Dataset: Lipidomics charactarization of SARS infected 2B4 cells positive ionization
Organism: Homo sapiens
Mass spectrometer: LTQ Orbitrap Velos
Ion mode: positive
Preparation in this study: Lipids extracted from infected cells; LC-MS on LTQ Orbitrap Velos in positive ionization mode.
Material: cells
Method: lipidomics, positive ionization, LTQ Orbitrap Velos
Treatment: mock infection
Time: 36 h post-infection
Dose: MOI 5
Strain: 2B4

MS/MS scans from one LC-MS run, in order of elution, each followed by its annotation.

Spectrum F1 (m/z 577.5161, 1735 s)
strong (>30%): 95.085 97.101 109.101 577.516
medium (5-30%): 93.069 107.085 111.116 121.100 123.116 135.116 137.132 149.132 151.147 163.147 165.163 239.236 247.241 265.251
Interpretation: The ion is C37H69O4+. Likely class: Glycerolipids.
Peaks: 93.069 C7H9+; 95.085 C7H11+; 97.101 C7H13+; 107.085 C8H11+; 109.101 C8H13+; 111.116 C8H15+; 121.100 C9H13+; 123.116 C9H15+; 135.116 C10H15+; 137.132 C10H17+; 149.132 C11H17+; 151.147 C11H19+; 163.147 C12H19+; 165.163 C12H21+; 239.236 C16H31O+; 247.241 C18H31+; 265.251 C18H33O+; 577.516 C37H69O4+ precursor

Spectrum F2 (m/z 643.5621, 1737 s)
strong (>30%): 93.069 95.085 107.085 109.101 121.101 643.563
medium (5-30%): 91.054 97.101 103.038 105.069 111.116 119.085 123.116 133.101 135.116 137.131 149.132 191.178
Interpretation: Best ion formula, uncertain: C42H75O4+.
Peaks: 91.054 C7H7+; 93.069 C7H9+; 95.085 C7H11+; 97.101 C7H13+; 103.038 C4H7O3+; 105.069 C8H9+; 107.085 C8H11+; 109.101 C8H13+; 111.116 C8H15+; 119.085 C9H11+; 121.101 C9H13+; 123.116 C9H15+; 133.101 C10H13+; 135.116 C10H15+; 137.131 C10H17+; 149.132 C11H17+; 191.178 C14H23+; 643.563 C42H75O4+ precursor

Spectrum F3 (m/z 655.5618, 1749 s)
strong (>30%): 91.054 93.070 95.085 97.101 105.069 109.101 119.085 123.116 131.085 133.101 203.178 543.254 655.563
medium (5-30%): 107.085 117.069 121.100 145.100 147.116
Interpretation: C43H75O4+; most likely C43H76O5 as [M+H-H2O]+. No structure assigned. Likely class: Glycerolipids.
Peaks: 91.054 C7H7+; 93.070 C7H9+; 95.085 C7H11+; 97.101 C7H13+; 105.069 C8H9+; 107.085 C8H11+; 109.101 C8H13+; 117.069 C9H9+; 119.085 C9H11+; 121.100 C9H13+; 123.116 C9H15+; 131.085 C10H11+; 133.101 C10H13+; 145.100 C11H13+; 147.116 C11H15+; 203.178 C15H23+; 655.563 C43H75O4+ precursor

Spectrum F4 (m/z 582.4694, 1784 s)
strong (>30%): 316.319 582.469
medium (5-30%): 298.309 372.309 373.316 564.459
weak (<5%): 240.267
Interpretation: C34H64NO6+ fits the precursor and fragments; [M+H]+ of C34H63NO6. Structure not assigned.
Peaks: 240.267 C16H34N+; 298.309 C19H40NO+; 316.319 C19H42NO2+; 372.309 C21H42NO4+; 564.459 C34H62NO5+; 582.469 C34H64NO6+ precursor

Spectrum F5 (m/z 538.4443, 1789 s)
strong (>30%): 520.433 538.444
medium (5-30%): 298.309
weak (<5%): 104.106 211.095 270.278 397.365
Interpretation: Best ion formula, uncertain: C32H60NO5+.
Peaks: 104.106 C5H14NO+; 211.095 C11H15O4+; 270.278 C17H36NO+; 298.309 C19H40NO+; 397.365 C25H49O3+; 520.433 C32H58NO4+; 538.444 C32H60NO5+ precursor

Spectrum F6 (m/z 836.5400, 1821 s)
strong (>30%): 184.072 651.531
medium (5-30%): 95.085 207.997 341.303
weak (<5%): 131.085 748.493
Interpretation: [M+H]+ of PS 40:6, C46H78NO10P (rule-based lipid annotation).
Peaks: 95.085 C7H11+; 131.085 C10H11+; 341.303 C21H41O3+

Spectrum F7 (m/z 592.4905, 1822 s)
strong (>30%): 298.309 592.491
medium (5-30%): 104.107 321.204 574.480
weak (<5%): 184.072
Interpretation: Formula only (level 4): C36H65NO5, [M+H]+.
Peaks: 104.107 C5H14NO+; 298.309 C19H40NO+; 321.204 C19H29O4+; 574.480 C36H64NO4+; 592.491 C36H66NO5+ precursor

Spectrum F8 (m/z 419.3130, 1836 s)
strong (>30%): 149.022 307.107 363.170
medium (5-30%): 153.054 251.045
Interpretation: C26H43O4+; most likely C26H42O4 as [M+H]+. No structure assigned. Likely class: Benzene and substituted derivatives.
Peaks: 149.022 C8H5O3+; 153.054 C8H9O3+
Candidates for C26H42O4 [M+H]+, with the chance of each: Diisononyl phthalate, CC(C)CCCCCCOC(=O)c1ccccc1C(=O)OCCCCCCC(C)C 30%; Octyl decyl phthalate, CCCCCCCCCCOC(=O)c1ccccc1C(=O)OCCCCCCCC 4%; not listed 66%

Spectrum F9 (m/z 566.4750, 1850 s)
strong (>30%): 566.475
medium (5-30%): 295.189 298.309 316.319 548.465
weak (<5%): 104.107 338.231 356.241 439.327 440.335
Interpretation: Formula C34H63NO5 ([M+H]+), rings plus double bonds: 4. No structure assigned.
Peaks: 104.107 C5H14NO+; 295.189 C17H27O4+; 298.309 C19H40NO+; 316.319 C19H42NO2+; 338.231 C19H32NO4+; 356.241 C19H34NO5+; 440.335 C25H46NO5+; 548.465 C34H62NO4+; 566.475 C34H64NO5+ precursor

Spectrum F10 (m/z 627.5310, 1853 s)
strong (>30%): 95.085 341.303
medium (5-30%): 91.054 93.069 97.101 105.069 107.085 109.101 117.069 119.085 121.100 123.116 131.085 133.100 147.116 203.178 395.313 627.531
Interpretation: C41H71O4+; most likely C41H72O5 as [M+H-H2O]+. No structure assigned. Likely class: Glycerolipids.
Peaks: 91.054 C7H7+; 93.069 C7H9+; 95.085 C7H11+; 97.101 C7H13+; 105.069 C8H9+; 107.085 C8H11+; 109.101 C8H13+; 117.069 C9H9+; 119.085 C9H11+; 121.100 C9H13+; 123.116 C9H15+; 131.085 C10H11+; 133.100 C10H13+; 147.116 C11H15+; 203.178 C15H23+; 341.303 C21H41O3+; 395.313 C24H43O4+; 627.531 C41H71O4+ precursor

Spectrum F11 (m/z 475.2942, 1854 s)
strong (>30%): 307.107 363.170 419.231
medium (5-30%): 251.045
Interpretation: C28H44O4P+; most likely C28H43O4P as [M+H]+. No structure assigned. Likely class: Organic phosphoric acids and derivatives.
Peaks: 251.045 C12H12O4P+; 307.107 C16H20O4P+; 363.170 C20H28O4P+; 419.231 C24H36O4P+
Candidates for C28H43O4P [M+H]+, with the chance of each: bis(2,4-ditert-butylphenyl) hydrogen phosphate, CC(C)(C)c1ccc(OP(=O)(O)Oc2ccc(C(C)(C)C)cc2C(C)(C)C)c(C(C)(C)C)c1 36%; not listed 64%

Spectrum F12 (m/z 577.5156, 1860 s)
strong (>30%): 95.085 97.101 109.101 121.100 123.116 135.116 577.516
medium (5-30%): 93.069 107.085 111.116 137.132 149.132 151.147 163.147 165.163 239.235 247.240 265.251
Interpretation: The ion is C37H69O4+. Likely class: Glycerolipids.
Peaks: 93.069 C7H9+; 95.085 C7H11+; 97.101 C7H13+; 107.085 C8H11+; 109.101 C8H13+; 111.116 C8H15+; 121.100 C9H13+; 123.116 C9H15+; 135.116 C10H15+; 137.132 C10H17+; 149.132 C11H17+; 151.147 C11H19+; 163.147 C12H19+; 165.163 C12H21+; 239.235 C16H31O+; 247.240 C18H31+; 265.251 C18H33O+; 577.516 C37H69O4+ precursor

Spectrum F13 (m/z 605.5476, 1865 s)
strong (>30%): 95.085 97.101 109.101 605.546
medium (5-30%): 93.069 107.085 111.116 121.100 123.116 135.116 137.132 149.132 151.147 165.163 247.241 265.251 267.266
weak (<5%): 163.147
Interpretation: The ion is C39H73O4+. Likely class: Glycerolipids.
Peaks: 93.069 C7H9+; 95.085 C7H11+; 97.101 C7H13+; 107.085 C8H11+; 109.101 C8H13+; 111.116 C8H15+; 121.100 C9H13+; 123.116 C9H15+; 135.116 C10H15+; 137.132 C10H17+; 149.132 C11H17+; 151.147 C11H19+; 163.147 C12H19+; 165.163 C12H21+; 247.241 C18H31+; 265.251 C18H33O+; 267.266 C18H35O+; 605.546 C39H73O4+ precursor

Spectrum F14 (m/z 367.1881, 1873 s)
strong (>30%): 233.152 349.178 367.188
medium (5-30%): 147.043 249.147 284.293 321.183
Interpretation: The ion is C23H27O4+.
Peaks: 147.043 C9H7O2+; 233.152 C15H21O2+; 249.147 C15H21O3+; 321.183 C22H25O2+; 349.178 C23H25O3+; 367.188 C23H27O4+ precursor

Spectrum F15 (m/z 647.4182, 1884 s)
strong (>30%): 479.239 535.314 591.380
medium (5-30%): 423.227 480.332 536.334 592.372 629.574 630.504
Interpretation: No confident match or formula.

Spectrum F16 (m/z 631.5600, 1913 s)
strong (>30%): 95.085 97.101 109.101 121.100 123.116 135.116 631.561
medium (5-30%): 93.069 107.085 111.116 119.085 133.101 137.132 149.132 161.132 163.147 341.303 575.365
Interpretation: Best ion formula, uncertain: C41H75O4+.
Peaks: 93.069 C7H9+; 95.085 C7H11+; 97.101 C7H13+; 107.085 C8H11+; 109.101 C8H13+; 111.116 C8H15+; 119.085 C9H11+; 121.100 C9H13+; 123.116 C9H15+; 133.101 C10H13+; 135.116 C10H15+; 137.132 C10H17+; 149.132 C11H17+; 161.132 C12H17+; 163.147 C12H19+; 341.303 C21H41O3+; 631.561 C41H75O4+ precursor

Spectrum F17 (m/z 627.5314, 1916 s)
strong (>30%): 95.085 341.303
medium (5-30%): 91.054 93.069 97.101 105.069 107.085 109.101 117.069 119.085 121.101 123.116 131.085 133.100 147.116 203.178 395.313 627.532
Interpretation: C41H71O4+; most likely C41H72O5 as [M+H-H2O]+. No structure assigned. Likely class: Glycerolipids.
Peaks: 91.054 C7H7+; 93.069 C7H9+; 95.085 C7H11+; 97.101 C7H13+; 105.069 C8H9+; 107.085 C8H11+; 109.101 C8H13+; 117.069 C9H9+; 119.085 C9H11+; 121.101 C9H13+; 123.116 C9H15+; 131.085 C10H11+; 133.100 C10H13+; 147.116 C11H15+; 203.178 C15H23+; 341.303 C21H41O3+; 395.313 C24H43O4+; 627.532 C41H71O4+ precursor

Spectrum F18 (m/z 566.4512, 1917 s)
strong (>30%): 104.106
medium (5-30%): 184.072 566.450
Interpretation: The ion is C30H65NO6P+. Likely class: Glycerophospholipids.
Peaks: 104.106 C5H14NO+; 184.072 C5H15NO4P+; 566.450 C30H65NO6P+ precursor

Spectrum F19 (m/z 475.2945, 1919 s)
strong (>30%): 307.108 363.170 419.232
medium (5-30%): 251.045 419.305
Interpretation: C28H44O4P+; most likely C28H43O4P as [M+H]+. No structure assigned. Likely class: Organic phosphoric acids and derivatives.
Peaks: 251.045 C12H12O4P+; 307.108 C16H20O4P+; 363.170 C20H28O4P+; 419.232 C24H36O4P+
Candidates for C28H43O4P [M+H]+, with the chance of each: bis(2,4-ditert-butylphenyl) hydrogen phosphate, CC(C)(C)c1ccc(OP(=O)(O)Oc2ccc(C(C)(C)C)cc2C(C)(C)C)c(C(C)(C)C)c1 36%; not listed 64%

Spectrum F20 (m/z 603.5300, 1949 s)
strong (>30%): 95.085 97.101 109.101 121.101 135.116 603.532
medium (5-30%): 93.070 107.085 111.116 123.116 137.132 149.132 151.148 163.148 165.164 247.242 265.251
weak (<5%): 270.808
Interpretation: C39H71O4+; most likely C39H72O5 as [M+H-H2O]+. No structure assigned. Likely class: Glycerolipids.
Peaks: 93.070 C7H9+; 95.085 C7H11+; 97.101 C7H13+; 107.085 C8H11+; 109.101 C8H13+; 111.116 C8H15+; 121.101 C9H13+; 123.116 C9H15+; 135.116 C10H15+; 137.132 C10H17+; 149.132 C11H17+; 151.148 C11H19+; 163.148 C12H19+; 265.251 C18H33O+; 603.532 C39H71O4+ precursor

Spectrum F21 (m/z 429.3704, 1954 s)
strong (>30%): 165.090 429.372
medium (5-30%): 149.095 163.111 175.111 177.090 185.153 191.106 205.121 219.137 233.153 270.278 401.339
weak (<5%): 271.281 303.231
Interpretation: Best ion formula, uncertain: C29H49O2+. Likely class: Prenol lipids.
Peaks: 149.095 C10H13O+; 163.111 C11H15O+; 165.090 C10H13O2+; 175.111 C12H15O+; 177.090 C11H13O2+; 185.153 C11H21O2+; 191.106 C12H15O2+; 205.121 C13H17O2+; 219.137 C14H19O2+; 233.153 C15H21O2+; 303.231 C20H31O2+; 401.339 C27H45O2+; 429.372 C29H49O2+ precursor

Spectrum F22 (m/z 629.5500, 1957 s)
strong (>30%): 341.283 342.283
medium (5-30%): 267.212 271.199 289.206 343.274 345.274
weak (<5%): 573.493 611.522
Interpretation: Unassigned.

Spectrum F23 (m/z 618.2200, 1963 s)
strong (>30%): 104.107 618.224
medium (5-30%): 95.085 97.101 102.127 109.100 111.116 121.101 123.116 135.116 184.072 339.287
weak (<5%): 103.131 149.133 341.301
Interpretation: Precursor ion composition C23H40NO18+; no structure assigned.
Peaks: 95.085 C7H11+; 97.101 C7H13+; 102.127 C6H16N+; 104.107 C5H14NO+; 109.100 C8H13+; 111.116 C8H15+; 121.101 C9H13+; 123.116 C9H15+; 135.116 C10H15+; 149.133 C11H17+; 184.072 C9H12O4+•; 618.224 C23H40NO18+ precursor

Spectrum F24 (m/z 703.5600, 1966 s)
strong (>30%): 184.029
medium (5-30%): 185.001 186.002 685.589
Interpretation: No annotation.

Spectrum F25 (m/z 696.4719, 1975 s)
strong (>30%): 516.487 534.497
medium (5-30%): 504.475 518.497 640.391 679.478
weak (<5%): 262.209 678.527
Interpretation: Unknown.

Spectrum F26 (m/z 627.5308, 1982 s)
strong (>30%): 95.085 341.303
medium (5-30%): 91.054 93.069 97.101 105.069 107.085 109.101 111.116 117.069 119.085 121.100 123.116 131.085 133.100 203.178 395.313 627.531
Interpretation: C41H71O4+; most likely C41H72O5 as [M+H-H2O]+. No structure assigned. Likely class: Glycerolipids.
Peaks: 91.054 C7H7+; 93.069 C7H9+; 95.085 C7H11+; 97.101 C7H13+; 105.069 C8H9+; 107.085 C8H11+; 109.101 C8H13+; 111.116 C8H15+; 117.069 C9H9+; 119.085 C9H11+; 121.100 C9H13+; 123.116 C9H15+; 131.085 C10H11+; 133.100 C10H13+; 203.178 C15H23+; 341.303 C21H41O3+; 395.313 C24H43O4+; 627.531 C41H71O4+ precursor

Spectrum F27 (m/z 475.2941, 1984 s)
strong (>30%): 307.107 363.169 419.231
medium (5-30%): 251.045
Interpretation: C28H44O4P+; most likely C28H43O4P as [M+H]+. No structure assigned. Likely class: Organic phosphoric acids and derivatives.
Peaks: 251.045 C12H12O4P+; 307.107 C16H20O4P+; 363.169 C20H28O4P+; 419.231 C24H36O4P+
Candidates for C28H43O4P [M+H]+, with the chance of each: bis(2,4-ditert-butylphenyl) hydrogen phosphate, CC(C)(C)c1ccc(OP(=O)(O)Oc2ccc(C(C)(C)C)cc2C(C)(C)C)c(C(C)(C)C)c1 36%; not listed 64%

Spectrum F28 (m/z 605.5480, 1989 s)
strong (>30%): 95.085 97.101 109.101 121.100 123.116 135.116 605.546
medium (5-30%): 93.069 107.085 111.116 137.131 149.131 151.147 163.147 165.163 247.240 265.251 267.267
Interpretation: The ion is C39H73O4+. Likely class: Glycerolipids.
Peaks: 93.069 C7H9+; 95.085 C7H11+; 97.101 C7H13+; 107.085 C8H11+; 109.101 C8H13+; 111.116 C8H15+; 121.100 C9H13+; 123.116 C9H15+; 135.116 C10H15+; 137.131 C10H17+; 149.131 C11H17+; 151.147 C11H19+; 163.147 C12H19+; 165.163 C12H21+; 247.240 C18H31+; 265.251 C18H33O+; 267.267 C18H35O+; 605.546 C39H73O4+ precursor

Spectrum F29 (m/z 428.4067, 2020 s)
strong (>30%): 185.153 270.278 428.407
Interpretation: The ion is C26H54NO3+.
Peaks: 185.153 C11H21O2+; 270.278 C17H36NO+; 428.407 C26H54NO3+ precursor
